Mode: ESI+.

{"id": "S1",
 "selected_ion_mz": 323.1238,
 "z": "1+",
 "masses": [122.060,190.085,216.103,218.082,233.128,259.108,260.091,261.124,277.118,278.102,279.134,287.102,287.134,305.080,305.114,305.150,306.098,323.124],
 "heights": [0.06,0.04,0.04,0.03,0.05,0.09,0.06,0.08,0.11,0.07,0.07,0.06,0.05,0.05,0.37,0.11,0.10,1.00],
 "ion": ["C7H8NO+","C11H12NO2+","C13H14NO2+","C12H12NO3+","C13H17N2O2+","C14H15N2O3+","C14H14NO4+","C14H17N2O3+","C14H17N2O4+","C14H16NO5+","C14H19N2O4+","C15H15N2O4+","","","C15H17N2O5+","","","precursor"]}
Assignment: The ion is C15H19N2O6+. RT = 1.9 min

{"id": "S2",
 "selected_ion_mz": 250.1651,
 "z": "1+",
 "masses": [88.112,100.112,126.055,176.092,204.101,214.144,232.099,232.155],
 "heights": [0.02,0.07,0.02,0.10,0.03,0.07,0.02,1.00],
 "ion": ["C5H14N+","C6H14N+","","C7H14NO4+","","C11H20NO3+","","C11H22NO4+"]}
Assignment: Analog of *NC(C=O)C(O)C(O)C(O)CO with * = one 10:1 alkyl chain; mass difference -68.0626, -C5H8. Ion C11H24NO5+, neutral C11H23NO5. The scaffold is a hypothesis. RT = 1.2 min

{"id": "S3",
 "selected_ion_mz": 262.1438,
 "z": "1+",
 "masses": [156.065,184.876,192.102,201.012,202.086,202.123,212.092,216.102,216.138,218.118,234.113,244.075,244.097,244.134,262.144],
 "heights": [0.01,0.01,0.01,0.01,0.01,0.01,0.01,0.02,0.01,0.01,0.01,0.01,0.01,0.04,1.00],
 "ion": ["C7H10NO3+","","C11H14NO2+","","C12H12NO2+","C13H16NO+","","C13H14NO2+","C14H18NO+","C13H16NO2+","C13H16NO3+","","","C15H18NO2+","precursor"]}
Assignment: The ion is C15H20NO3+. RT = 1.8 min

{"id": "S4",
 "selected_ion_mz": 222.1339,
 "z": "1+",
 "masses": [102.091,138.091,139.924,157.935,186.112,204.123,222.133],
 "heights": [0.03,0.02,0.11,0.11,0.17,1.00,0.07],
 "ion": ["","","","","C9H16NO3+","C9H18NO4+","precursor"]}
Assignment: Likely formula C9H19NO5 ([M+H]+, ion C9H20NO5+). Class: Organooxygen compounds. RT = 0.7 min

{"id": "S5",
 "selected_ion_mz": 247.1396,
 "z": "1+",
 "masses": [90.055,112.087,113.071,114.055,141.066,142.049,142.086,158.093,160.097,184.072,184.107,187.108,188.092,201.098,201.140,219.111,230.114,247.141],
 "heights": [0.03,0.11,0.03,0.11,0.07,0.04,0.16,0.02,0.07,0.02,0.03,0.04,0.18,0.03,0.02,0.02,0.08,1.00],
 "ion": ["C3H8NO2+","C5H10N3+","C5H9N2O+","C5H8NO2+","C6H9N2O2+","C6H8NO3+","C7H12NO2+","C6H12N3O2+","","C7H10N3O3+","C8H14N3O2+","C8H15N2O3+","C8H14NO4+","C7H13N4O3+","","","C9H16N3O4+","precursor"]}
Assignment: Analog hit: 3-hydroxybutyroyl arginine | CC(O)CC(=O)NC(=N)NCCCC(N)C(=O)O | [M+H]+ | delta -14.0157 | -CH2. That gives C9H18N4O4 ([M+H]+). The formula is firmer than the structure. RT = 1.7 min

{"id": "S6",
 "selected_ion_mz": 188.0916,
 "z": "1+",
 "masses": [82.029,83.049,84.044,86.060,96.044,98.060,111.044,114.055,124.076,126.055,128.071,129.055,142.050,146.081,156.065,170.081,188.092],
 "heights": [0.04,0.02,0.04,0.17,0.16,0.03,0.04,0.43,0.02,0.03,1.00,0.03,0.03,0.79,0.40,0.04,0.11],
 "ion": ["C4H4NO+","","","C4H8NO+","C5H6NO+","","","C5H8NO2+","","","C6H10NO2+","","","C6H12NO3+","C7H10NO3+","C8H12NO3+","precursor"]}
Assignment: The ion is C8H14NO4+. RT = 1.6 min

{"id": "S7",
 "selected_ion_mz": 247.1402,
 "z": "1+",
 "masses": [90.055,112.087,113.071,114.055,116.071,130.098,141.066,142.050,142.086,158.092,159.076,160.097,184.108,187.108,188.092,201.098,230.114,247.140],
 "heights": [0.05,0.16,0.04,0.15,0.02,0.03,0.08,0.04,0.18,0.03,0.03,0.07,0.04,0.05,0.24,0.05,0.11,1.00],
 "ion": ["C3H8NO2+","C5H10N3+","C5H9N2O+","C5H8NO2+","C5H10NO2+","C5H12N3O+","C6H9N2O2+","C6H8NO3+","C7H12NO2+","C6H12N3O2+","C6H11N2O3+","C7H14NO3+","C8H14N3O2+","C8H15N2O3+","C8H14NO4+","C7H13N4O3+","C9H16N3O4+","precursor"]}
Assignment: Likely formula C9H18N4O4 ([M+H]+, ion C9H19N4O4+). Class: Carboxylic acids and derivatives. RT = 1.6 min.
Structure candidates for C9H18N4O4 [M+H]+, most likely first: CCOC(=O)NC(CCCN=C(N)N)C(=O)O (11%); CC(O)C(=O)NC(CCCNC(=N)N)C(=O)O (in silico) (4%); 3-hydroxypropionyl arginine, N=C(NCCCC(N)C(=O)O)NC(=O)CCO (4%); none of these (81%)

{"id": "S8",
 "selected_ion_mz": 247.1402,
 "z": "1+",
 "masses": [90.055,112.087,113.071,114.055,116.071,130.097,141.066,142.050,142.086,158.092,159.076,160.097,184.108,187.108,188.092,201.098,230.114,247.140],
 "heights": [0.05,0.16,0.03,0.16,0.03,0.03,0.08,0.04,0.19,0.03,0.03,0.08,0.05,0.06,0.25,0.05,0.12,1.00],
 "ion": ["C3H8NO2+","C5H10N3+","C5H9N2O+","C5H8NO2+","C5H10NO2+","C5H12N3O+","C6H9N2O2+","C6H8NO3+","C7H12NO2+","C6H12N3O2+","C6H11N2O3+","C7H14NO3+","C8H14N3O2+","C8H15N2O3+","C8H14NO4+","C7H13N4O3+","C9H16N3O4+","precursor"]}
Assignment: Likely formula C9H18N4O4 ([M+H]+, ion C9H19N4O4+). RT = 1.4 min.
Structure candidates for C9H18N4O4 [M+H]+, most likely first: CCOC(=O)NC(CCCN=C(N)N)C(=O)O (11%); CC(O)C(=O)NC(CCCNC(=N)N)C(=O)O (in silico) (4%); 3-hydroxypropionyl arginine, N=C(NCCCC(N)C(=O)O)NC(=O)CCO (4%); none of these (81%)

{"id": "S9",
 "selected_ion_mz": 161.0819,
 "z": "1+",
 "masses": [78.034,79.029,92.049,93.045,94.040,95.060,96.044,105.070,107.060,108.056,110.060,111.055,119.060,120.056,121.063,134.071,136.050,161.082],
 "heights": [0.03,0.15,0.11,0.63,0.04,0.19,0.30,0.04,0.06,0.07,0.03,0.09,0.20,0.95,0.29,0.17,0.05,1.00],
 "ion": ["","C4H3N2+","C6H6N+","C5H5N2+","C4H4N3+","C5H7N2+","","","C6H7N2+","C5H6N3+","","","C7H7N2+","C6H6N3+","C6H7N3+•","C7H8N3+","","precursor"]}
Assignment: The ion is C8H9N4+. RT = 0.4 min

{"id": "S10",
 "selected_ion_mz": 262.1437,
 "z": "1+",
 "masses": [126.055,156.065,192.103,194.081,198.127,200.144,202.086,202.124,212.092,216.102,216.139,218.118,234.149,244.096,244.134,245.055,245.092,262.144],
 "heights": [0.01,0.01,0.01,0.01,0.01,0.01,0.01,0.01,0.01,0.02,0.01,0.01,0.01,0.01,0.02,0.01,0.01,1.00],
 "ion": ["C6H8NO2+","C7H10NO3+","C11H14NO2+","C10H12NO3+","C14H16N+","C14H18N+","C12H12NO2+","C13H16NO+","","C13H14NO2+","","C13H16NO2+","C14H20NO2+","","C15H18NO2+","","","precursor"]}
Assignment: The ion is C15H20NO3+. RT = 1.6 min

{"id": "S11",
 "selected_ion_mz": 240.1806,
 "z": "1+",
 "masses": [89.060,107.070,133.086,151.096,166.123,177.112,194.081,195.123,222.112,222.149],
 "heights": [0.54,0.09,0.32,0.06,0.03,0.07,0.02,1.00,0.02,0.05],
 "ion": ["C4H9O2+","C4H11O3+","","C6H15O4+","","C8H17O4+","","C8H19O5+","",""]}
Assignment: Likely formula C10H22O5 ([M+NH4]+, ion C10H26NO5+). Class: Organooxygen compounds. RT = 1.7 min.
Structure candidates for C10H22O5 [M+NH4]+, most likely first: 3,6,9,12-Tetraoxatetradecan-1-ol, CCOCCOCCOCCOCCO (43%); none of these (57%)

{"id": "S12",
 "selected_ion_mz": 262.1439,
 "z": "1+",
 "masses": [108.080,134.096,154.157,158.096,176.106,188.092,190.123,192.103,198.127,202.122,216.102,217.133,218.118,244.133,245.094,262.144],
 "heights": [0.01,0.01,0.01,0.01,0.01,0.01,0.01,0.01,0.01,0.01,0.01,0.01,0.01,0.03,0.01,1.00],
 "ion": ["C7H10N+","C9H12N+","","C11H12N+","","","C12H16NO+","C11H14NO2+","C14H16N+","C13H16NO+","C13H14NO2+","","C13H16NO2+","C15H18NO2+","","precursor"]}
Assignment: The ion is C15H20NO3+. RT = 1.9 min.
Structure candidates for C15H19NO3 [M+H]+, most likely first: O=C1C=C2C(CCN3C(=O)CC4CCCCC243)CO1 (30%); CC1=C2CC34OC3(C)CC3NC34C(C)CC2OC1=O (15%); none of these (55%)

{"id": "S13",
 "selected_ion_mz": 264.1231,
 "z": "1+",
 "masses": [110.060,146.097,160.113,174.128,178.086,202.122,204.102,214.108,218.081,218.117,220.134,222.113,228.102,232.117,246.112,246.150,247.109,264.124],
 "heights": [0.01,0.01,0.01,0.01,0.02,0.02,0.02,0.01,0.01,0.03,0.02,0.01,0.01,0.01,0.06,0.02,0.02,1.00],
 "ion": ["C6H8NO+","C10H12N+","C11H14N+","C12H16N+","C10H12NO2+","C13H16NO+","C12H14NO2+","C10H16NO4+","C12H12NO3+","C13H16NO2+","C13H18NO2+","C12H16NO3+","C14H14NO2+","","C14H16NO3+","","","precursor"]}
Assignment: The ion is C14H18NO4+. RT = 1.7 min

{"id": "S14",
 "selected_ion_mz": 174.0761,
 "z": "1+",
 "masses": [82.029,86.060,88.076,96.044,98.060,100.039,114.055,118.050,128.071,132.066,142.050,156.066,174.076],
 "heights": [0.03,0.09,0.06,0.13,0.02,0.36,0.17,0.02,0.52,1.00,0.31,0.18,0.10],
 "ion": ["","C4H8NO+","C4H10NO+","C5H6NO+","","C4H6NO2+","C5H8NO2+","","C6H10NO2+","C5H10NO3+","C6H8NO3+","C7H10NO3+","precursor"]}
Assignment: Likely formula C7H11NO4 ([M+H]+, ion C7H12NO4+). Class: Carboxylic acids and derivatives. RT = 1.6 min

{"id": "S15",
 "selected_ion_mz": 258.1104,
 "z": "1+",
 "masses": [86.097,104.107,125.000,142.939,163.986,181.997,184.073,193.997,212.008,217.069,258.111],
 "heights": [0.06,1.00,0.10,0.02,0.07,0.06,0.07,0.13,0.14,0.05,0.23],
 "ion": ["C5H12N+","C5H14NO+","C2H6O4P+","","","","C5H15NO4P+","","","","precursor"]}
Assignment: The ion is C8H21NO6P+. RT = 0.7 min

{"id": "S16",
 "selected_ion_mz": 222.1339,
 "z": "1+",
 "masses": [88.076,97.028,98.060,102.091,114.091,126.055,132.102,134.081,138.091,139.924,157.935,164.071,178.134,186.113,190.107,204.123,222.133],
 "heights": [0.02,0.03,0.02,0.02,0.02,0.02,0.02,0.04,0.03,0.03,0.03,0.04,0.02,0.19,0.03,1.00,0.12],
 "ion": ["","","","","","","","","","","","","","C9H16NO3+","","C9H18NO4+","precursor"]}
Assignment: Likely formula C9H19NO5 ([M+H]+, ion C9H20NO5+). Class: Organooxygen compounds. RT = 0.9 min

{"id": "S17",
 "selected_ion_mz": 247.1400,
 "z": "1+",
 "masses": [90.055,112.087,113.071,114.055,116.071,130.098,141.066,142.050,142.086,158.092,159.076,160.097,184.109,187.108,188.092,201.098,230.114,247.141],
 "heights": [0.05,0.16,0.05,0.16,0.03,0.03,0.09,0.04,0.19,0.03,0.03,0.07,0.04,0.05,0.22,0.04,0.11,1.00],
 "ion": ["C3H8NO2+","C5H10N3+","C5H9N2O+","C5H8NO2+","C5H10NO2+","C5H12N3O+","C6H9N2O2+","C6H8NO3+","C7H12NO2+","C6H12N3O2+","C6H11N2O3+","C7H14NO3+","C8H14N3O2+","C8H15N2O3+","C8H14NO4+","C7H13N4O3+","C9H16N3O4+","precursor"]}
Assignment: Likely formula C9H18N4O4 ([M+H]+, ion C9H19N4O4+). RT = 1.3 min.
Structure candidates for C9H18N4O4 [M+H]+, most likely first: CCOC(=O)NC(CCCN=C(N)N)C(=O)O (11%); CC(O)C(=O)NC(CCCNC(=N)N)C(=O)O (in silico) (4%); 3-hydroxypropionyl arginine, N=C(NCCCC(N)C(=O)O)NC(=O)CCO (4%); none of these (81%)

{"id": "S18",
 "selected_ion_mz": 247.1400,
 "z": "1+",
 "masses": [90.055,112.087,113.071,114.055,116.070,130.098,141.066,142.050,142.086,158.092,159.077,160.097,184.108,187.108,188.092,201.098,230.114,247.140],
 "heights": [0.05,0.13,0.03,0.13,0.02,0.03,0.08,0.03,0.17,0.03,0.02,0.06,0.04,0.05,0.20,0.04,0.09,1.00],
 "ion": ["C3H8NO2+","C5H10N3+","C5H9N2O+","C5H8NO2+","C5H10NO2+","C5H12N3O+","C6H9N2O2+","C6H8NO3+","C7H12NO2+","C6H12N3O2+","C6H11N2O3+","C7H14NO3+","C8H14N3O2+","C8H15N2O3+","C8H14NO4+","C7H13N4O3+","C9H16N3O4+","precursor"]}
Assignment: Likely formula C9H18N4O4 ([M+H]+, ion C9H19N4O4+). RT = 1.6 min.
Structure candidates for C9H18N4O4 [M+H]+, most likely first: CCOC(=O)NC(CCCN=C(N)N)C(=O)O (11%); CC(O)C(=O)NC(CCCNC(=N)N)C(=O)O (in silico) (4%); 3-hydroxypropionyl arginine, N=C(NCCCC(N)C(=O)O)NC(=O)CCO (4%); none of these (81%)

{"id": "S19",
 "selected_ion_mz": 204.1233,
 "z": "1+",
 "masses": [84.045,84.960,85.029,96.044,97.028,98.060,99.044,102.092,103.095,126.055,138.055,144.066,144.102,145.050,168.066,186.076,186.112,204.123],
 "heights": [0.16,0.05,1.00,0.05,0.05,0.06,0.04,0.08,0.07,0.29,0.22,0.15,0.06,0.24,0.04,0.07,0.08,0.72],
 "ion": ["C4H6NO+","","C4H5O2+","C5H6NO+","C5H5O2+","C5H8NO+","C5H7O2+","C5H12NO+","","C6H8NO2+","C7H8NO2+","C6H10NO3+","C7H14NO2+","C6H9O4+","","","C9H16NO3+","precursor"]}
Assignment: The ion is C9H18NO4+. RT = 0.9 min

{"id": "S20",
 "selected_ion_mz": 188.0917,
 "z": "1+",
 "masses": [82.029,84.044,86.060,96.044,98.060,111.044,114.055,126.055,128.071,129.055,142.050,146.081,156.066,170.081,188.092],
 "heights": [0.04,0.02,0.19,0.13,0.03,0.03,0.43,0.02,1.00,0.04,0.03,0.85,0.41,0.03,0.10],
 "ion": ["C4H4NO+","","C4H8NO+","C5H6NO+","","","C5H8NO2+","","C6H10NO2+","","","C6H12NO3+","C7H10NO3+","","precursor"]}
Assignment: The ion is C8H14NO4+. RT = 1.5 min

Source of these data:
Source given for the study: environmental samples
Mass spectrometer: Q Exactive
Material: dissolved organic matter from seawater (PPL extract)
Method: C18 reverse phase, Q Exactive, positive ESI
Extract: solid phase extraction (PPL), methanol
Project: Lab ETNP 2017 and 2018
Keywords: DOM, marine metabolomes
